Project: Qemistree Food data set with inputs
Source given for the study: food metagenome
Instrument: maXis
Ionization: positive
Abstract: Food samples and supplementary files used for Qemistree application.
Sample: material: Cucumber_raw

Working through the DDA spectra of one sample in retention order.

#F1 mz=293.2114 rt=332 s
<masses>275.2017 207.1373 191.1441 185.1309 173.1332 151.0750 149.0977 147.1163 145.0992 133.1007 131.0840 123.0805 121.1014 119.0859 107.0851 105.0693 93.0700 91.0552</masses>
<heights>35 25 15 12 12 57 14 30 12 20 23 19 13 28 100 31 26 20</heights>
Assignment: The ion is C18H29O3+.
Peak assignments: m/z 91.0552 C7H7+; m/z 93.0700 C7H9+; m/z 105.0693 C8H9+; m/z 107.0851 C8H11+; m/z 119.0859 C9H11+; m/z 121.1014 C9H13+; m/z 123.0805 C8H11O+; m/z 133.1007 C10H13+; m/z 147.1163 C11H15+; m/z 151.0750 C9H11O2+; m/z 173.1332 C13H17+; m/z 207.1373 C13H19O2+; m/z 275.2017 C18H27O2+

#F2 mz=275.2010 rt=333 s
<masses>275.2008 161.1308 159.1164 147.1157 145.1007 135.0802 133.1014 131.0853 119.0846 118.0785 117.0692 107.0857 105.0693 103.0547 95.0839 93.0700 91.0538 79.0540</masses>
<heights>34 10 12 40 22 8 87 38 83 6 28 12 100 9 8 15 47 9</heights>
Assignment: The ion is C18H27O2+. Class: Fatty Acyls. Co-elutes with F1, which gives this ion as a fragment: possibly formed in the source.
Peak assignments: m/z 79.0540 C6H7+; m/z 91.0538 C7H7+; m/z 93.0700 C7H9+; m/z 103.0547 C8H7+; m/z 105.0693 C8H9+; m/z 107.0857 C8H11+; m/z 117.0692 C9H9+; m/z 119.0846 C9H11+; m/z 131.0853 C10H11+; m/z 133.1014 C10H13+; m/z 135.0802 C9H11O+; m/z 145.1007 C11H13+; m/z 159.1164 C12H15+; m/z 275.2008 C18H27O2+ (precursor)

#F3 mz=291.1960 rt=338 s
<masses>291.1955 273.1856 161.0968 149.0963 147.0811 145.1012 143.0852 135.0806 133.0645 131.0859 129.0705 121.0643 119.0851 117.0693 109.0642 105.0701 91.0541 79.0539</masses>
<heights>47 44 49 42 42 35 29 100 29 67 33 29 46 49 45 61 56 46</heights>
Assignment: The ion is C18H27O3+.
Peak assignments: m/z 79.0539 C6H7+; m/z 91.0541 C7H7+; m/z 105.0701 C8H9+; m/z 109.0642 C7H9O+; m/z 117.0693 C9H9+; m/z 119.0851 C9H11+; m/z 121.0643 C8H9O+; m/z 129.0705 C10H9+; m/z 131.0859 C10H11+; m/z 133.0645 C9H9O+; m/z 135.0806 C9H11O+; m/z 143.0852 C11H11+; m/z 145.1012 C11H13+; m/z 147.0811 C10H11O+; m/z 149.0963 C10H13O+; m/z 161.0968 C11H13O+; m/z 273.1856 C18H25O2+; m/z 291.1955 C18H27O3+ (precursor)

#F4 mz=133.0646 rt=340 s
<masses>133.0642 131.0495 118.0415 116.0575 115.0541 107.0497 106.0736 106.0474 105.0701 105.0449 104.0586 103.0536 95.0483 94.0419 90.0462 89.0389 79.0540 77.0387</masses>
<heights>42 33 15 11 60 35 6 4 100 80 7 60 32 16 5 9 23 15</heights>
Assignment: The ion is C9H9O+.
Peak assignments: m/z 77.0387 C6H5+; m/z 79.0540 C6H7+; m/z 89.0389 C7H5+; m/z 94.0419 C6H6O+•; m/z 95.0483 C6H7O+; m/z 103.0536 C8H7+; m/z 105.0701 C8H9+; m/z 107.0497 C7H7O+; m/z 115.0541 C9H7+; m/z 118.0415 C8H6O+•; m/z 133.0642 C9H9O+ (precursor)
Chance of each structure for C9H8O [M+H]+: 17% 2H-1-Benzopyran, C1=Cc2ccccc2OC1; 8% 4-prop-2-ynylphenol, C#CCc1ccc(O)cc1; 75% something else

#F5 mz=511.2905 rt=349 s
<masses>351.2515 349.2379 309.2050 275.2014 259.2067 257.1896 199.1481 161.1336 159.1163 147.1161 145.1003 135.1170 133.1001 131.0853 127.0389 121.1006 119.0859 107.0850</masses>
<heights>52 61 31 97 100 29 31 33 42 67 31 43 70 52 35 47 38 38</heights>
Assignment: The ion is C27H43O9+.
Peak assignments: m/z 107.0850 C8H11+; m/z 119.0859 C9H11+; m/z 121.1006 C9H13+; m/z 127.0389 C6H7O3+; m/z 131.0853 C10H11+; m/z 133.1001 C10H13+; m/z 135.1170 C10H15+; m/z 145.1003 C11H13+; m/z 147.1161 C11H15+; m/z 159.1163 C12H15+; m/z 199.1481 C15H19+; m/z 257.1896 C18H25O+; m/z 259.2067 C18H27O+; m/z 275.2014 C18H27O2+; m/z 309.2050 C18H29O4+; m/z 349.2379 C21H33O4+; m/z 351.2515 C21H35O4+

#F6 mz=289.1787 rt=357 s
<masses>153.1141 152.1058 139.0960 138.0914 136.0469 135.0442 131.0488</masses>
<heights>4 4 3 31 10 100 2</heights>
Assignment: No confident match or formula.

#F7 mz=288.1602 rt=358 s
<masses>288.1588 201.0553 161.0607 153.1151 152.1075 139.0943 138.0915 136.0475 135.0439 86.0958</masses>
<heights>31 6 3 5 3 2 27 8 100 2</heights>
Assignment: [M+H]+ of Piperanine (C17H21NO3); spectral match. O=C(C=CCCc1ccc2c(c1)OCO2)N1CCCCC1.
Peak assignments: m/z 135.0439 C8H7O2+ methylenedioxybenzyl or methoxybenzoyl; m/z 138.0915 C8H12NO+ from *C=CC(=O)N1CCCCC1; m/z 152.1075 C9H14NO+ from *CC=CC(=O)N1CCCCC1; m/z 288.1588 C17H22NO3+ (precursor)

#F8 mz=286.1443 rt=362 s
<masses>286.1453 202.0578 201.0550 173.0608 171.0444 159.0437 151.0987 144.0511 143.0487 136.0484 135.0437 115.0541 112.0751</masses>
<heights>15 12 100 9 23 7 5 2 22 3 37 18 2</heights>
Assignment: C17H19NO3, seen as [M+H]+. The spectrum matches Piperine, O=C(C=CC=Cc1ccc2c(c1)OCO2)N1CCCCC1 (MSI level 2). Class: Alkaloids and derivatives.
Peak assignments: m/z 112.0751 C6H10NO+ from *C(=O)N1CCCCC1; m/z 115.0541 C9H7+; m/z 135.0437 C8H7O2+; m/z 143.0487 C10H7O+; m/z 159.0437 C10H7O2+; m/z 171.0444 C11H7O2+; m/z 201.0550 C12H9O3+ from *C(=O)C=CC=Cc1ccc2c(c1)OCO2; m/z 286.1453 C17H20NO3+ (precursor)

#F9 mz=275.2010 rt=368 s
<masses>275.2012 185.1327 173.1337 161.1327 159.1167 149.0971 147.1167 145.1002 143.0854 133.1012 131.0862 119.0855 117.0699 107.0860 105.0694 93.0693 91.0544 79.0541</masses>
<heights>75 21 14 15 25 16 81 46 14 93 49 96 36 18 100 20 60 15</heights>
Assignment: The ion is C18H27O2+. Class: Fatty Acyls.
Peak assignments: m/z 79.0541 C6H7+; m/z 91.0544 C7H7+; m/z 93.0693 C7H9+; m/z 105.0694 C8H9+; m/z 107.0860 C8H11+; m/z 117.0699 C9H9+; m/z 119.0855 C9H11+; m/z 131.0862 C10H11+; m/z 133.1012 C10H13+; m/z 143.0854 C11H11+; m/z 145.1002 C11H13+; m/z 147.1167 C11H15+; m/z 159.1167 C12H15+; m/z 161.1327 C12H17+; m/z 185.1327 C14H17+; m/z 275.2012 C18H27O2+ (precursor)

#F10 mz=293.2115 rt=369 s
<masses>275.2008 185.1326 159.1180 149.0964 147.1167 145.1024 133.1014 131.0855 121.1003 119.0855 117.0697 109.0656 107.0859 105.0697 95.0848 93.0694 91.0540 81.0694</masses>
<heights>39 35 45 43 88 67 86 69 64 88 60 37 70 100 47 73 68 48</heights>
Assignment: C18H29O3+; most likely C18H28O3 as [M+H]+. No structure assigned.
Peak assignments: m/z 81.0694 C6H9+; m/z 91.0540 C7H7+; m/z 93.0694 C7H9+; m/z 95.0848 C7H11+; m/z 105.0697 C8H9+; m/z 107.0859 C8H11+; m/z 109.0656 C7H9O+; m/z 117.0697 C9H9+; m/z 119.0855 C9H11+; m/z 121.1003 C9H13+; m/z 131.0855 C10H11+; m/z 133.1014 C10H13+; m/z 147.1167 C11H15+; m/z 149.0964 C10H13O+; m/z 275.2008 C18H27O2+

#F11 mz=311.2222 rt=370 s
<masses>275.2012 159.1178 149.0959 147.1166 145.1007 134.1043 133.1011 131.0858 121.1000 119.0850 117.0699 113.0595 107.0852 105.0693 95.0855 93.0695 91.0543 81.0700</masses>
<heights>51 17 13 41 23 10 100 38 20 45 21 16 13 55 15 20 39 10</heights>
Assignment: The ion is C18H31O4+.
Peak assignments: m/z 81.0700 C6H9+; m/z 91.0543 C7H7+; m/z 93.0695 C7H9+; m/z 95.0855 C7H11+; m/z 105.0693 C8H9+; m/z 107.0852 C8H11+; m/z 113.0595 C6H9O2+; m/z 117.0699 C9H9+; m/z 119.0850 C9H11+; m/z 131.0858 C10H11+; m/z 133.1011 C10H13+; m/z 145.1007 C11H13+; m/z 147.1166 C11H15+; m/z 149.0959 C10H13O+; m/z 275.2012 C18H27O2+

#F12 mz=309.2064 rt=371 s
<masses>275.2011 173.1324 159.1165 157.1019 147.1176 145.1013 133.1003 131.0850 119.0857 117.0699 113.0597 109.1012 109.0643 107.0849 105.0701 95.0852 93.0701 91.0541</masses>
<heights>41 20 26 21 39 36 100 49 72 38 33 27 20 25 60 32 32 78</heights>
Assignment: The ion is C18H29O4+.
Peak assignments: m/z 91.0541 C7H7+; m/z 93.0701 C7H9+; m/z 95.0852 C7H11+; m/z 105.0701 C8H9+; m/z 107.0849 C8H11+; m/z 109.0643 C7H9O+; m/z 109.1012 C8H13+; m/z 113.0597 C6H9O2+; m/z 117.0699 C9H9+; m/z 119.0857 C9H11+; m/z 131.0850 C10H11+; m/z 133.1003 C10H13+; m/z 145.1013 C11H13+; m/z 147.1176 C11H15+; m/z 157.1019 C12H13+; m/z 159.1165 C12H15+; m/z 173.1324 C13H17+

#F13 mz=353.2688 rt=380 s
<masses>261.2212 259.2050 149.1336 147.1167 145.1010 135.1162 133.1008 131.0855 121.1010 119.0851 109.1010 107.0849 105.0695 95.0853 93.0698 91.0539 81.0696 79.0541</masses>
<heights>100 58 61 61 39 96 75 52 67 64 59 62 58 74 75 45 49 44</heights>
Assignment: The ion is C21H37O4+. Class: Fatty Acyls.
Peak assignments: m/z 79.0541 C6H7+; m/z 81.0696 C6H9+; m/z 91.0539 C7H7+; m/z 93.0698 C7H9+; m/z 95.0853 C7H11+; m/z 105.0695 C8H9+; m/z 107.0849 C8H11+; m/z 109.1010 C8H13+; m/z 119.0851 C9H11+; m/z 121.1010 C9H13+; m/z 131.0855 C10H11+; m/z 133.1008 C10H13+; m/z 135.1162 C10H15+; m/z 145.1010 C11H13+; m/z 147.1167 C11H15+; m/z 259.2050 C18H27O+; m/z 261.2212 C18H29O+

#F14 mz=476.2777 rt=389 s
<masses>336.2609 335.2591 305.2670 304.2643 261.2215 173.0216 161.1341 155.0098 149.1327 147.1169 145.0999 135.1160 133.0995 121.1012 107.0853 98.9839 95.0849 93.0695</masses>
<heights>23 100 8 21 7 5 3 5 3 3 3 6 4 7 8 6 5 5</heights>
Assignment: Lipid: LPE 18:3 (C23H42NO7P, [M+H]+). The chain is known only by its carbons and double bonds.
Peak assignments: m/z 93.0695 C7H9+; m/z 95.0849 C7H11+; m/z 98.9839 H4O4P+; m/z 107.0853 C8H11+; m/z 121.1012 C9H13+; m/z 135.1160 C10H15+; m/z 155.0098 C3H8O5P+; m/z 173.0216 C3H10O6P+; m/z 261.2215 C18H29O+; m/z 304.2643 C20H34NO+; m/z 335.2591 C21H35O3+

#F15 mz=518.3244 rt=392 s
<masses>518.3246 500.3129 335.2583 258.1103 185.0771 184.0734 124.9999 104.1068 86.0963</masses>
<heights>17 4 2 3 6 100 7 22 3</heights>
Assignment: Fragments are those of a lysophosphatidylcholine. Mass fits LPC 18:3, C26H48NO7P, as [M+H]+.
Peak assignments: m/z 104.1068 C5H14NO+; m/z 124.9999 C2H6O4P+; m/z 184.0734 C5H15NO4P+; m/z 518.3246 C26H49NO7P+ (precursor)

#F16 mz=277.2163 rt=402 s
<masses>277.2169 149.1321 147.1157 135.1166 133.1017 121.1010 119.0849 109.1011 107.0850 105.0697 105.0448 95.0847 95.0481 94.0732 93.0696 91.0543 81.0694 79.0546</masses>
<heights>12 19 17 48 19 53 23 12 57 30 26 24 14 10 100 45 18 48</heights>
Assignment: The ion is C18H29O2+. Class: Fatty Acyls.
Peak assignments: m/z 79.0546 C6H7+; m/z 81.0694 C6H9+; m/z 91.0543 C7H7+; m/z 93.0696 C7H9+; m/z 95.0481 C6H7O+; m/z 95.0847 C7H11+; m/z 105.0697 C8H9+; m/z 107.0850 C8H11+; m/z 109.1011 C8H13+; m/z 119.0849 C9H11+; m/z 121.1010 C9H13+; m/z 133.1017 C10H13+; m/z 135.1166 C10H15+; m/z 149.1321 C11H17+; m/z 277.2169 C18H29O2+ (precursor)

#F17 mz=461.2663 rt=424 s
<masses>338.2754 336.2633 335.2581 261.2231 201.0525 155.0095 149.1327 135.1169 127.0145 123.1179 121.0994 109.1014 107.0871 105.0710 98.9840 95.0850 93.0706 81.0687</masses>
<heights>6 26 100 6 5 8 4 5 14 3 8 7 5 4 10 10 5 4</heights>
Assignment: C23H42O7P+; most likely C23H41O7P as [M+H]+. No structure assigned. Class: Glycerophospholipids.
Peak assignments: m/z 93.0706 C7H9+; m/z 95.0850 C7H11+; m/z 98.9840 H4O4P+; m/z 109.1014 C8H13+; m/z 127.0145 C2H8O4P+; m/z 135.1169 C10H15+; m/z 149.1327 C11H17+; m/z 155.0095 C3H8O5P+; m/z 201.0525 C5H14O6P+; m/z 335.2581 C21H35O3+
Chance of each structure for C23H41O7P [M+H]+: 44% CCC=CCC=CCC=CCCCCCCCC(=O)OCC(O)COP(=O)(O)OCC; 4% CCC=CCC=CCC=CCCCCCCCC(=O)OC(CO)COP(=O)(O)OCC (in silico); 52% something else

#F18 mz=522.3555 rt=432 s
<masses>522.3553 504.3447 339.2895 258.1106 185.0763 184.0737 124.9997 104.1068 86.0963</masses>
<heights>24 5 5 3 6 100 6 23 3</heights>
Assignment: LPC 18:1, C26H52NO7P, [M+H]+; lysophosphatidylcholine by its class-specific fragments.
Peak assignments: m/z 104.1068 C5H14NO+; m/z 124.9997 C2H6O4P+; m/z 184.0737 C5H15NO4P+; m/z 339.2895 C21H39O3+; m/z 504.3447 C26H51NO6P+; m/z 522.3553 C26H53NO7P+ (precursor)

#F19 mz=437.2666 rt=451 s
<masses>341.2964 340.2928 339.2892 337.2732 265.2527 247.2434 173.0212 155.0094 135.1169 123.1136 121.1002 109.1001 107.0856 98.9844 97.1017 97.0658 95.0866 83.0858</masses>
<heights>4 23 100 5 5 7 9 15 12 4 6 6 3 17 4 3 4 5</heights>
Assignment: Level 3: C21H41O7P | [M+H]+ | LPA 18:1 or isomer. Compound class: lysophosphatidic acid.
Peak assignments: m/z 83.0858 C6H11+; m/z 97.1017 C7H13+; m/z 98.9844 H4O4P+; m/z 107.0856 C8H11+; m/z 109.1001 C8H13+; m/z 121.1002 C9H13+; m/z 135.1169 C10H15+; m/z 155.0094 C3H8O5P+; m/z 173.0212 C3H10O6P+; m/z 265.2527 C18H33O+; m/z 339.2892 C21H39O3+

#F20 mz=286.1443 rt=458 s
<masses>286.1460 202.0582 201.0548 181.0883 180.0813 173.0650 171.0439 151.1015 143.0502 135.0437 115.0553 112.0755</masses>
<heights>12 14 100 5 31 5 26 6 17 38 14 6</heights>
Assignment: Neutral formula C17H19NO3 ([M+H]+); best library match Piperine, SMILES O=C(C=CC=Cc1ccc2c(c1)OCO2)N1CCCCC1. Compound class: Alkaloids and derivatives.
Peak assignments: m/z 112.0755 C6H10NO+ from *C(=O)N1CCCCC1; m/z 135.0437 C8H7O2+; m/z 171.0439 C11H7O2+; m/z 201.0548 C12H9O3+ from *C(=O)C=CC=Cc1ccc2c(c1)OCO2; m/z 286.1460 C17H20NO3+ (precursor)

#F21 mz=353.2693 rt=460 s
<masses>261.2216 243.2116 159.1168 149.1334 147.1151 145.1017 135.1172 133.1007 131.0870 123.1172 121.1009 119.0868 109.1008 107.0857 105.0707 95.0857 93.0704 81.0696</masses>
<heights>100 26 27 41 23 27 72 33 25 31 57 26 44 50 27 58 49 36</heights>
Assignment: Lipid MG 18:3 (C21H36O4, [M+H]+); chains and positions are not fixed.
Peak assignments: m/z 81.0696 C6H9+; m/z 93.0704 C7H9+; m/z 95.0857 C7H11+; m/z 105.0707 C8H9+; m/z 107.0857 C8H11+; m/z 109.1008 C8H13+; m/z 121.1009 C9H13+; m/z 123.1172 C9H15+; m/z 133.1007 C10H13+; m/z 135.1172 C10H15+; m/z 145.1017 C11H13+; m/z 149.1334 C11H17+; m/z 159.1168 C12H15+; m/z 243.2116 C18H27+; m/z 261.2216 C18H29O+

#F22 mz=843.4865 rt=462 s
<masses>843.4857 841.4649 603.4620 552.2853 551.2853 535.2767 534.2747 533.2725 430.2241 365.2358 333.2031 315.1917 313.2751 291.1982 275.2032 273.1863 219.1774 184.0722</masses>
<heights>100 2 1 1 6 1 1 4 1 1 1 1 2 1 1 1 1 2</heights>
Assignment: Unknown.

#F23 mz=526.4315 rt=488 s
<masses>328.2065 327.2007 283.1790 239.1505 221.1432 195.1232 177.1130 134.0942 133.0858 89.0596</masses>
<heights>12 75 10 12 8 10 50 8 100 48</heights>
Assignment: C27H60NO8+; most likely C27H56O8 as [M+NH4]+. No structure assigned. Class: Organooxygen compounds.
Peak assignments: m/z 195.1232 C8H19O5+; m/z 239.1505 C13H21NO3+•; m/z 327.2007 C14H31O8+
Chance of each structure for C27H56O8 [M+NH4]+: 19% CCCCCCCCCCCCCOCCOCCOCCOCCOCCOCCOCCO; 10% CCCCCCCCCCCC(C)OCCOCCOCCOCCOCCOCCOCCO (in silico); 71% something else

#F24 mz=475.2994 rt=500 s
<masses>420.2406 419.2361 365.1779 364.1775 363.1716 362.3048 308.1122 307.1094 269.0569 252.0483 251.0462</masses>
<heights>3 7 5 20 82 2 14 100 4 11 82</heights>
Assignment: C28H44O4P+; most likely C28H43O4P as [M+H]+. No structure assigned. Class: Organic phosphoric acids and derivatives.
Peak assignments: m/z 251.0462 C12H12O4P+; m/z 307.1094 C16H20O4P+; m/z 363.1716 C20H28O4P+; m/z 419.2361 C24H36O4P+
Chance of each structure for C28H43O4P [M+H]+: 30% bis(2,4-ditert-butylphenyl) hydrogen phosphate, CC(C)(C)c1ccc(OP(=O)(O)Oc2ccc(C(C)(C)C)cc2C(C)(C)C)c(C(C)(C)C)c1; 7% bis(2,6-ditert-butylphenyl) hydrogen phosphate, CC(C)(C)c1cccc(C(C)(C)C)c1OP(=O)(O)Oc1c(C(C)(C)C)cccc1C(C)(C)C; 4% CC(C)(C)CC(C)(C)c1ccc(OP(=O)(O)Oc2ccc(C(C)(C)CC(C)(C)C)cc2)cc1; 3% bis(3,5-ditert-butylphenyl) hydrogen phosphate, CC(C)(C)c1cc(OP(=O)(O)Oc2cc(C(C)(C)C)cc(C(C)(C)C)c2)cc(C(C)(C)C)c1; 56% something else

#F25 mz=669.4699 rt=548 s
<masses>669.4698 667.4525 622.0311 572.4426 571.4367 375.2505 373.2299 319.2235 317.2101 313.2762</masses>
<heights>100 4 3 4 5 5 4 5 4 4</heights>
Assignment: No annotation.

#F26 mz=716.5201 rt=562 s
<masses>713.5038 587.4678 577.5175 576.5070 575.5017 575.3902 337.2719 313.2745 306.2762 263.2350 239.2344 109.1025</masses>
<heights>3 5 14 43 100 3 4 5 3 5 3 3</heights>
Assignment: Level 3: PE 34:2 | C39H74NO8P | [M+H]+.
Peak assignments: m/z 313.2745 C19H37O3+; m/z 337.2719 C21H37O3+; m/z 575.5017 C37H67O4+; m/z 577.5175 C37H69O4+; m/z 587.4678 C37H63O5+

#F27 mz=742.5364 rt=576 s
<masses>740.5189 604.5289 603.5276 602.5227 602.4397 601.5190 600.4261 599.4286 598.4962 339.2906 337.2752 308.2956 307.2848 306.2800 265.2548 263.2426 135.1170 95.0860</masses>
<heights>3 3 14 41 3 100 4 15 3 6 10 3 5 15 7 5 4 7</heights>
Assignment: Fragments are those of a phosphatidylethanolamine. Mass fits PE 36:3, C41H76NO8P, as [M+H]+.
Peak assignments: m/z 95.0860 C7H11+; m/z 306.2800 C20H36NO+; m/z 337.2752 C21H37O3+; m/z 339.2906 C21H39O3+; m/z 599.4286 C33H62NO6P+•; m/z 601.5190 C39H69O4+

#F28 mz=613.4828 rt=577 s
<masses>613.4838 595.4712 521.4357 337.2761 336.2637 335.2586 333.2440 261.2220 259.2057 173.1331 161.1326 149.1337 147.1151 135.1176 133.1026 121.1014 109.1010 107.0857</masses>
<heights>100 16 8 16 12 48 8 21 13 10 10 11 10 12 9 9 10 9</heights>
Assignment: C39H65O5+; most likely C39H64O5 as [M+H]+. No structure assigned. Class: Glycerolipids.
Peak assignments: m/z 107.0857 C8H11+; m/z 109.1010 C8H13+; m/z 121.1014 C9H13+; m/z 135.1176 C10H15+; m/z 161.1326 C12H17+; m/z 173.1331 C13H17+; m/z 259.2057 C18H27O+; m/z 261.2220 C18H29O+; m/z 333.2440 C21H33O3+; m/z 335.2586 C21H35O3+; m/z 521.4357 C36H57O2+; m/z 595.4712 C39H63O4+; m/z 613.4838 C39H65O5+ (precursor)

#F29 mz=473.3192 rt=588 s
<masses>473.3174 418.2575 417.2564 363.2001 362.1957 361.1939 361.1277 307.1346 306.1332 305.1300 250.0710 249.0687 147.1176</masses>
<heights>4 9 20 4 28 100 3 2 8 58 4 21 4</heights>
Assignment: C29H46O3P+; most likely C29H45O3P as [M+H]+. No structure assigned.
Peak assignments: m/z 147.1176 C11H15+; m/z 305.1300 C17H22O3P+; m/z 361.1939 C21H30O3P+; m/z 417.2564 C25H38O3P+; m/z 473.3174 C29H46O3P+ (precursor)
Chance of each structure for C29H45O3P [M+H]+: 25% CC(C)(C)c1ccc(OP(C)(=O)Oc2ccc(C(C)(C)C)cc2C(C)(C)C)c(C(C)(C)C)c1; 14% bis(2,4-ditert-butylphenyl) methyl phosphite, COP(Oc1ccc(C(C)(C)C)cc1C(C)(C)C)Oc1ccc(C(C)(C)C)cc1C(C)(C)C; 11% Cc1cc(C(C)(C)C)c(OP(O)Oc2ccc(C(C)(C)C)cc2C(C)(C)C)c(C(C)(C)C)c1; 50% something else
